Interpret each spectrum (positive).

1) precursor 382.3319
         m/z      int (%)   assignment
      86.060          100    C4H8NO+
     101.060           37    C5H9O2+
     118.086           26  C5H12NO2+
     100.076           11   C5H10NO+
      95.086            5     C7H11+
      59.049            4     C3H7O+
      69.070            4      C5H9+
      81.070            3      C6H9+
      83.086            3     C6H11+
      67.054            3      C5H7+
What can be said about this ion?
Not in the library, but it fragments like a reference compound (CCCCCCCCCCCCCCCC(=O)NCCCCC(=O)O) offset by +26.0157 = +C2H2. That gives C23H43NO3 ([M+H]+). Likely change: C2H2 more (two carbons and a double bond). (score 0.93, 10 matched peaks). Retention 8.2 min.

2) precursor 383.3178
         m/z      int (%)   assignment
      95.086          100     C7H11+
      81.070           94      C6H9+
     347.296           82 C23H39O2+ (loss of 2 H2O)
     121.102           73     C9H13+
     351.291           73 C22H39O3+ (loss of CH4O)
      67.055           72      C5H7+
      69.070           66      C5H9+
      83.086           59     C6H11+
      93.070           59      C7H9+
     109.102           56     C8H13+
Best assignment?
Ion formula C23H43O4+; adduct and structure open. Estimated probability 0.98. Retention 8.0 min.
Candidates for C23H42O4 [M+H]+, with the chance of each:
- [(E,2S)-2-hydroxy-4-oxohenicos-12-enyl] acetate, CCCCCCCCC=CCCCCCCCC(=O)CC(O)COC(C)=O 0.10
- none of these 0.90

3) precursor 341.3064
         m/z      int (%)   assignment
      69.070          100      C5H9+
      83.086           97     C6H11+
      97.102           94     C7H13+
      95.086           92     C7H11+
      81.070           86      C6H9+
      57.070           83      C4H9+
     109.101           55     C8H13+
      67.055           53      C5H7+
     121.102           49     C9H13+
     111.117           45     C8H15+
Annotation?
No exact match. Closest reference: FA 22:1 ([M+H]+ 339.3258), shifted by +1.9793 (+O -CH2). So [M+H]+ of C21H40O3. Retention 8.0 min.

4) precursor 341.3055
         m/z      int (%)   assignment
      57.070          100      C4H9+
     341.305           86 C21H41O3+ precursor
      71.086           73     C5H11+
      95.086           71     C7H11+
      69.070           53      C5H9+
      83.086           51     C6H11+
      81.070           50      C6H9+
     109.101           43     C8H13+
      97.101           39     C7H13+
      85.101           35     C6H13+
Annotation?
Ion formula C21H41O3+; adduct and structure open. Class: Glycerolipids. Estimated probability 1.00. Retention 8.7 min.

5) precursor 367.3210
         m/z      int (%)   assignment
     349.310          100 C23H41O2+ (loss of H2O)
      95.086           77     C7H11+
      81.070           65      C6H9+
     121.101           50     C9H13+
     109.101           47     C8H13+
     135.117           46    C10H15+
      67.054           40      C5H7+
     331.300           39 C23H39O+ (loss of 2 H2O)
      69.070           32      C5H9+
      83.086           30     C6H11+
What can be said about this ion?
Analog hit: FA 22:1 | [M+H]+ | delta +27.9949 | +CO. That gives C23H42O3 ([M+H]+). The formula is firmer than the structure. Retention 8.5 min.

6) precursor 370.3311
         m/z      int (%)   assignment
     226.253          100 C15H32N+ (loss of C7H12O3)
     286.274           30 C17H36NO2+ (loss of C5H8O)
      57.070           14      C4H9+
      69.070           10      C5H9+
      83.085            9     C6H11+
      97.101            8     C7H13+
      95.086            7     C7H11+
      81.070            7      C6H9+
      55.055            5      C4H7+
      67.054            4      C5H7+
What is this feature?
Ion C22H44NO3+, likely [M+H]+ of C22H43NO3; structure open. Class: Carboxylic acids and derivatives. Estimated probability 0.97. Retention 8.8 min.

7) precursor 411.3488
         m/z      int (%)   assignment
     347.296          100
      95.086           97     C7H11+
      81.070           84      C6H9+
     109.102           55     C8H13+
      69.070           50      C5H9+
     121.102           50     C9H13+
      67.055           50      C5H7+
      83.086           44     C6H11+
      93.070           43      C7H9+
     135.117           39    C10H15+
Which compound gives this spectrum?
Level 3: related to MG 24:1, with -C2H6 (-30.0470 Da). Formula C25H46O4, [M+H]+. Treat the relationship as a lead only. Retention 8.4 min.

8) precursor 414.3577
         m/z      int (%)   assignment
     347.295          100 C23H39O2+ (loss of CH9NO2)
     319.300           22 C22H39O+ (loss of C2H9NO3)
     119.086           19     C9H11+
      95.086           14     C7H11+
      81.070           13      C6H9+
      69.070           11      C5H9+
     109.101           10     C8H13+
      93.070            9      C7H9+
      83.086            8     C6H11+
     107.086            7     C8H11+
Which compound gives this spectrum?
Ion C24H48NO4+, likely [M+NH4]+ of C24H44O4; structure open. Estimated probability 0.96. Retention 8.8 min.

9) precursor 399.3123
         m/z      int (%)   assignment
     335.260          100 C21H35O3+ (loss of C2H8O2)
     111.044           68    C6H7O2+
      95.086           67     C7H11+
      81.070           53      C6H9+
     317.249           44 C21H33O2+ (loss of C2H10O3)
     307.264           42 C20H35O2+ (loss of C3H8O3)
     353.270           41 C21H37O4+ (loss of C2H6O)
     109.102           40     C8H13+
      67.055           39      C5H7+
     279.269           36 C19H35O+ (loss of C4H8O4)
Identity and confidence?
Ion C23H43O5+, likely [M+H]+ of C23H42O5; structure open. Estimated probability 0.91. Retention 8.4 min.
Candidates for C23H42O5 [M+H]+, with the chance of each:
- CCCCCCCCCCCCCCCC1(OC)C=CC(CC(=O)OC)OO1 0.43
- none of these 0.57

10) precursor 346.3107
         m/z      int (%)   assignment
     105.070          100      C8H9+
     122.096           57    C8H12N+
     346.311           44 C23H40NO+ precursor
      57.070            8      C4H9+
      71.086            5     C5H11+
      95.086            3
      85.101            3
      81.070            2
      79.054            2
     103.054            2
What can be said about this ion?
Ion C23H40NO+, likely [M+H]+ of C23H39NO; structure open. Class: Fatty Acyls. Estimated probability 0.99. Retention 8.5 min.
Candidates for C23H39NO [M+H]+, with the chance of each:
- N-(2-phenylethyl)pentadecanamide, CCCCCCCCCCCCCCC(=O)NCCc1ccccc1 0.05
- none of these 0.95

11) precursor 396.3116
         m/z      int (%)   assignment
     118.050          100   C4H8NO3+
      69.070           14      C5H9+
      95.086           14     C7H11+
      81.070           12      C6H9+
      83.086           12     C6H11+
      97.102            9     C7H13+
      67.054            9      C5H7+
     109.101            9     C8H13+
      55.055            7      C4H7+
     279.269            6 C19H35O+ (loss of C4H7NO3)
What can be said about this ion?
Ion formula C23H42NO4+; adduct and structure open. Estimated probability 0.99. Retention 8.2 min.

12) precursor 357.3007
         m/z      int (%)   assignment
      95.086          100     C7H11+
      81.070           88      C6H9+
      69.070           60      C5H9+
      83.086           56     C6H11+
     109.101           56     C8H13+
      97.101           49     C7H13+
     121.101           49     C9H13+
      67.054           48      C5H7+
     135.117           47    C10H15+
      57.070           40      C4H9+
Which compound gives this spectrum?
Lipid MG 18:1 (C21H40O4, [M+H]+); chains and positions are not fixed. Estimated probability 0.96. Retention 8.3 min.

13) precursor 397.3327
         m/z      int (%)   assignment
      81.070          100      C6H9+
     333.281          100
      95.086           97     C7H11+
      67.055           61      C5H7+
     109.101           61     C8H13+
      69.070           56      C5H9+
     121.101           52     C9H13+
      83.086           45     C6H11+
     135.117           44    C10H15+
      93.070           40      C7H9+
Which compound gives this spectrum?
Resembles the [M+H]+ spectrum of FA 22:1 (m/z 339.3258); the precursor differs by +C2H2O2. Likely C24H44O4, observed as [M+H]+. The link is tentative. Retention 8.0 min.

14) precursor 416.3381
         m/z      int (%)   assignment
     335.260          100 C21H35O3+ (loss of C2H11NO2)
     353.270           86 C21H37O4+ (loss of C2H9NO)
     111.044           43    C6H7O2+
      95.086           39     C7H11+
     317.249           38 C21H33O2+ (loss of C2H13NO3)
      81.070           36      C6H9+
     307.264           34 C20H35O2+ (loss of C3H11NO3)
     119.086           31     C9H11+
     109.102           23     C8H13+
     120.081           23
Identity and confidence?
Ion formula C23H46NO5+; adduct and structure open. Estimated probability 1.00. Retention 8.4 min.

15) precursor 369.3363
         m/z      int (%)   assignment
      69.070          100      C5H9+
      83.085           98     C6H11+
      95.086           96     C7H11+
      81.070           89      C6H9+
      97.101           85     C7H13+
      57.070           83      C4H9+
     109.101           51     C8H13+
      67.054           47      C5H7+
      55.054           44      C4H7+
     121.101           41     C9H13+
Identity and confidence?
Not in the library, but it fragments like FA 22:1 offset by +30.0106 = +CH2O. Likely C23H44O3, observed as [M+H]+. Retention 8.8 min.

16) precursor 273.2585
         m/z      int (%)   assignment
     163.149          100 C12H19+ (loss of C8H14)
     149.133           35 C11H17+ (loss of C9H16)
     273.258           33 C20H33+ precursor
      95.086           27 C7H11+ (loss of C13H22)
     109.102           25 C8H13+ (loss of C12H20)
     107.086           23 C8H11+ (loss of C12H22)
      69.070           23      C5H9+
      81.070           23 C6H9+ (loss of C14H24)
     121.102           20 C9H13+ (loss of C11H20)
     191.180           18 C14H23+ (loss of C6H10)
Best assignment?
Ion formula C20H33+; adduct and structure open. Estimated probability 1.00. Retention 8.0 min.

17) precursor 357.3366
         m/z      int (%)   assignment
      57.070          100      C4H9+
      71.086           90     C5H11+
      69.070           87      C5H9+
      83.086           80     C6H11+
      81.070           73      C6H9+
      95.086           59     C7H11+
      97.101           58     C7H13+
      85.101           51     C6H13+
     135.117           46    C10H15+
      55.055           44      C4H7+
What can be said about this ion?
Ion C22H45O3+, likely [M+H]+ of C22H44O3; structure open. Class: Fatty Acyls. Estimated probability 0.99. Retention 8.5 min.

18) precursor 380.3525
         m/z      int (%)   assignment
      57.070          100      C4H9+
      71.086           81     C5H11+
      69.070           71      C5H9+
      83.086           55     C6H11+
      95.086           47     C7H11+
      85.101           46     C6H13+
      81.070           44      C6H9+
      97.101           42     C7H13+
      55.055           39      C4H7+
     121.101           33     C9H13+
What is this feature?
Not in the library, but it fragments like FA 22:1 amide offset by +42.0106 = +C2H2O. Formula C24H45NO2, [M+H]+. Most simply an acetyl group added, position undetermined. The link is tentative. Retention 8.5 min.

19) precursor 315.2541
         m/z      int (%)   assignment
     301.238          100 C17H33O4+ (loss of CH2)
     205.196           99 C15H25+ (loss of C3H10O4)
      95.086           94     C7H11+
      81.070           89      C6H9+
     121.102           83 C9H13+ (loss of C9H22O4)
      69.070           78      C5H9+
     223.207           73 C15H27O+ (loss of C3H8O3)
      83.086           68     C6H11+
     109.101           65     C8H13+
     135.117           60 C10H15+ (loss of C8H20O4)
Which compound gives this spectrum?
Ion C18H35O4+, likely [M+H]+ of C18H34O4; structure open. Class: Glycerolipids. Estimated probability 0.95. Retention 7.8 min.

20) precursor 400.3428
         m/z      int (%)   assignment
     333.280          100 C22H37O2+ (loss of CH9NO2)
     305.285           22 C21H37O+ (loss of C2H9NO3)
      95.086           14     C7H11+
      81.070           12      C6H9+
      69.070           11      C5H9+
     109.101           10     C8H13+
      83.086            9     C6H11+
      97.101            8     C7H13+
     121.101            7     C9H13+
      67.055            7      C5H7+
What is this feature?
Ion formula C23H46NO4+; adduct and structure open. Estimated probability 1.00. Retention 8.4 min.

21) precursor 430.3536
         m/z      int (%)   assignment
     349.275          100 C22H37O3+ (loss of C2H11NO2)
     331.265           51 C22H35O2+ (loss of C2H13NO3)
      81.070           37      C6H9+
      95.086           35     C7H11+
     109.101           26     C8H13+
      67.055           20      C5H7+
      69.070           16      C5H9+
     121.102           15     C9H13+
      93.070           14      C7H9+
      55.055           13      C4H7+
Which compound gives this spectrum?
Ion formula C24H48NO5+; adduct and structure open. Estimated probability 1.00. Retention 8.1 min.

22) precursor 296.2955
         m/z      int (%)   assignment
      69.070          100      C5H9+
      83.086           87     C6H11+
      97.101           78 C7H13+ (loss of C12H25NO)
     296.295           72 C19H38NO+ precursor
      57.070           65      C4H9+
      55.055           47      C4H7+
      81.070           46      C6H9+
      95.086           45     C7H11+
     261.258           39 C19H33+ (loss of H2O + NH3)
      71.086           39     C5H11+
What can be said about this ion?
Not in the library, but it fragments like FA 22:1 amide offset by -42.0470 = -C3H6. So [M+H]+ of C19H37NO. Suggests C3H6 fewer (shorter chain). Retention 8.4 min.

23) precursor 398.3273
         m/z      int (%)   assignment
      86.060          100    C4H8NO+
     160.097           95  C7H14NO3+
      68.050           15     C4H6N+
     105.070            9      C8H9+
     122.097            6    C8H12N+
      95.086            4     C7H11+
      57.070            4      C4H9+
     142.087            4
     398.331            4 C23H44NO4+ precursor
      81.070            4
Best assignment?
Ion formula C23H44NO4+; adduct and structure open. Class: Carboxylic acids and derivatives. Estimated probability 0.99. Retention 7.9 min.

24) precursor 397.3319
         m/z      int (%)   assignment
      95.086          100     C7H11+
      81.070           99      C6H9+
     121.101           71     C9H13+
      69.070           70      C5H9+
     365.306           69 C23H41O3+ (loss of CH4O)
      67.054           67      C5H7+
     361.311           66 C24H41O2+ (loss of 2 H2O)
     109.101           65     C8H13+
      83.086           60     C6H11+
      93.070           59      C7H9+
What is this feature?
Formula only (level 4): C24H44O4, [M+H]+. Retention 8.4 min.

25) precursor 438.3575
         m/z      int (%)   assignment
     160.097          100  C7H14NO3+
      86.060           97    C4H8NO+
      68.050           16     C4H6N+
     142.086            4
      81.070            3
      69.070            2
      95.086            2
     132.066            2
     438.360            2 C26H48NO4+ precursor
      67.054            1
Best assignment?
Ion C26H48NO4+, likely [M+H]+ of C26H47NO4; structure open. Class: Carboxylic acids and derivatives. Estimated probability 0.71. Retention 8.6 min.
Candidates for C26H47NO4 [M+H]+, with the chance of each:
- CCCCCCCCC=CCCCCCCCCC(=O)N1CC(O)CC1C(=O)OCC (in silico) 0.16
- none of these 0.84

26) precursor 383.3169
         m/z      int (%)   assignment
     333.280          100 C22H37O2+ (loss of CH6O2)
     305.285           30
      95.086           18     C7H11+
      81.070           17      C6H9+
     383.314           14 C23H43O4+ precursor
      69.070           14      C5H9+
     109.102           13     C8H13+
      93.070           11      C7H9+
      67.055           11      C5H7+
     121.102           11     C9H13+
What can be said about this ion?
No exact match. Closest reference: FA 18:1;O methyl ester ([M+H-H2O]+ 295.2632), shifted by +88.0524 (+C4H8O2). Ion formula C23H43O4+. The formula is firmer than the structure. Retention 8.4 min.

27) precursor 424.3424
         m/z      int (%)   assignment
     146.082          100  C6H12NO3+
      86.060           56    C4H8NO+
      68.050           14     C4H6N+
     128.071            5  C6H10NO2+
     100.076            3
      95.086            2
      69.070            2
     424.345            2 C25H46NO4+ precursor
      81.070            2
      83.086            2
Identity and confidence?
Ion formula C25H46NO4+; adduct and structure open. Class: Carboxylic acids and derivatives. Estimated probability 0.97. Retention 8.3 min.

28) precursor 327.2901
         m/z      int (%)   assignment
      69.070          100      C5H9+
      95.086           96     C7H11+
      83.086           91     C6H11+
      81.070           90      C6H9+
      97.101           86     C7H13+
      57.070           58      C4H9+
     109.101           58     C8H13+
      55.055           53      C4H7+
      89.060           48
      67.054           45      C5H7+
Annotation?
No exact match. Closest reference: MG 18:1 ([M+H-H2O]+ 339.2894), shifted by -12.0000 (-C). Ion formula C20H39O3+. The formula is firmer than the structure. Retention 8.2 min.

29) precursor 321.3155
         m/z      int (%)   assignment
      69.070          100      C5H9+
     321.315           96 C22H41O+ precursor
      95.086           86     C7H11+
      83.086           86     C6H11+
      81.070           80      C6H9+
      97.101           68     C7H13+
      55.055           53      C4H7+
     109.101           51     C8H13+
      67.054           48      C5H7+
     303.305           45 C22H39+ (loss of H2O)
What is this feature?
Ion formula C22H41O+; adduct and structure open. Class: Fatty Acyls. Estimated probability 1.00. Retention 8.5 min.

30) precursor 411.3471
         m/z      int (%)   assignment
      95.086          100     C7H11+
      81.070           88      C6H9+
      69.070           71      C5H9+
     375.326           62
     121.101           59     C9H13+
      67.054           55      C5H7+
      83.086           50     C6H11+
     379.321           48
     109.101           48     C8H13+
      97.101           47     C7H13+
Identity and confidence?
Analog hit: MG 24:1 | [M+H]+ | delta -30.0470 | -C2H6. Likely C25H46O4, observed as [M+H]+. The formula is firmer than the structure. Retention 8.8 min.

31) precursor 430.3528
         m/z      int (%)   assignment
     349.274          100 C22H37O3+ (loss of C2H11NO2)
     331.264           40 C22H35O2+ (loss of C2H13NO3)
     367.285           32 C22H39O4+ (loss of C2H9NO)
      95.086           28     C7H11+
      81.070           24      C6H9+
     109.101           14     C8H13+
      67.054           14      C5H7+
     321.279           13 C21H37O2+ (loss of C3H11NO3)
      69.070           12      C5H9+
     121.101           12     C9H13+
Best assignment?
Ion C24H48NO5+, likely [M+NH4]+ of C24H44O5; structure open. Estimated probability 0.97. Retention 8.6 min.
Candidates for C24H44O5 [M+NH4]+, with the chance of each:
- CCCCCCCCCCCCCCCCC1(OC)C=CC(CC(=O)OC)OO1 0.17
- none of these 0.83

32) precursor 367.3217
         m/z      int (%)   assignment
     349.311          100 C23H41O2+ (loss of H2O)
      95.086           40     C7H11+
      81.070           33      C6H9+
     109.101           25     C8H13+
      69.070           24      C5H9+
      83.086           20     C6H11+
      67.054           16      C5H7+
      97.101           14     C7H13+
      93.070           13      C7H9+
     331.300           13 C23H39O+ (loss of 2 H2O)
Which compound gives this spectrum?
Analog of FA 22:1; mass difference +27.9949, +CO. Ion C23H43O3+, neutral C23H42O3. Treat the relationship as a lead only. Retention 8.1 min.

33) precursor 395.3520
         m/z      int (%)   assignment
     377.342          100 C25H45O2+ (loss of H2O)
      95.086           44     C7H11+
      81.070           40      C6H9+
     109.101           27     C8H13+
      69.070           26      C5H9+
      67.054           23      C5H7+
      83.086           22     C6H11+
      57.070           19      C4H9+
      97.101           19     C7H13+
      93.070           16      C7H9+
What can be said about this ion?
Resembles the [M+H]+ spectrum of FA 22:1 (m/z 339.3258); the precursor differs by +C3H4O. Ion C25H47O3+, neutral C25H46O3. The link is tentative. Retention 8.9 min.

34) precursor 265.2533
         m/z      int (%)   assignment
     265.253          100 C18H33O+ precursor
      69.070           75 C5H9+ (loss of C13H24O)
      83.086           64 C6H11+ (loss of C12H22O)
      95.086           59 C7H11+ (loss of C11H22O)
      81.070           57 C6H9+ (loss of C12H24O)
      97.102           50 C7H13+ (loss of C11H20O)
      55.055           42      C4H7+
     247.243           39 C18H31+ (loss of H2O)
     109.102           35 C8H13+ (loss of C10H20O)
     135.117           34 C10H15+ (loss of C8H18O)
What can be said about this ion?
Ion formula C18H33O+; adduct and structure open. Class: Fatty Acyls. Estimated probability 1.00. Retention 7.9 min.

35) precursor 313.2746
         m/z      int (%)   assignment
      95.086          100     C7H11+
      83.086           91     C6H11+
      69.070           79      C5H9+
      81.070           79      C6H9+
      97.101           77     C7H13+
      57.070           69      C4H9+
     109.101           66     C8H13+
      85.065           39     C5H9O+
      67.054           38      C5H7+
     299.259           38 C18H35O3+ (loss of CH2)
What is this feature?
Ion formula C19H37O3+; adduct and structure open. Class: Fatty Acyls. Estimated probability 1.00. Retention 7.9 min.

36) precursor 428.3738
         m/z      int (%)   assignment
      95.086          100     C7H11+
      81.070           77      C6H9+
     109.101           65     C8H13+
     361.311           59 C24H41O2+ (loss of CH9NO2)
     379.321           57 C24H43O3+ (loss of CH7NO)
      67.054           43      C5H7+
      69.070           39      C5H9+
      83.086           38     C6H11+
     295.264           38 C19H35O2+ (loss of C6H15NO2)
      57.070           35      C4H9+
Best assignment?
Ion formula C25H50NO4+; adduct and structure open. Estimated probability 1.00. Retention 8.3 min.

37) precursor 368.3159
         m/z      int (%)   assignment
      90.055          100   C3H8NO2+
      70.065           48     C4H8N+
     144.102           26  C7H14NO2+
      69.070            7      C5H9+
      95.086            6     C7H11+
      83.086            5     C6H11+
      81.070            5      C6H9+
     368.318            4 C22H42NO3+ precursor
      55.055            4      C4H7+
      97.101            4     C7H13+
What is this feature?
FA 19:1 amide of alanine, C22H41NO3, [M+H]+ (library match). Double-bond position and branching are not determined. Belongs to N-acyl amide. Retention 8.6 min.

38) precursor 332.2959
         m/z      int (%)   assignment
     105.070          100      C8H9+
     122.097           57    C8H12N+
     332.296           42 C22H38NO+ precursor
      57.070            8      C4H9+
      71.086            5     C5H11+
      95.086            3
      85.101            2
      79.054            2
      81.070            2
     228.233            2
What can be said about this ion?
Ion C22H38NO+, likely [M+H]+ of C22H37NO; structure open. Class: Fatty Acyls. Estimated probability 0.99. Retention 8.1 min.
Candidates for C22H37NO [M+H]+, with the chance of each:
- phenylethylamide 331, CCCCCCCCCCCCCC(=O)NCCc1ccccc1 0.30
- none of these 0.70

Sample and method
Organism or sample type: Ruegeria arenilitoris
MS platform: Q Exactive Plus
Study design: Extracts of marine coral-associated bacterial isolates grown on different media were profiled by LC-MS/MS for molecular networking. The design is a survey of isolates rather than a controlled comparison.
Preparation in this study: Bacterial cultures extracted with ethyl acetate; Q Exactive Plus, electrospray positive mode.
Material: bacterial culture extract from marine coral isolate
Method: Q Exactive Plus, positive ESI
Extract: ethyl acetate
Data set: 18 Bacterial Strains 03092020
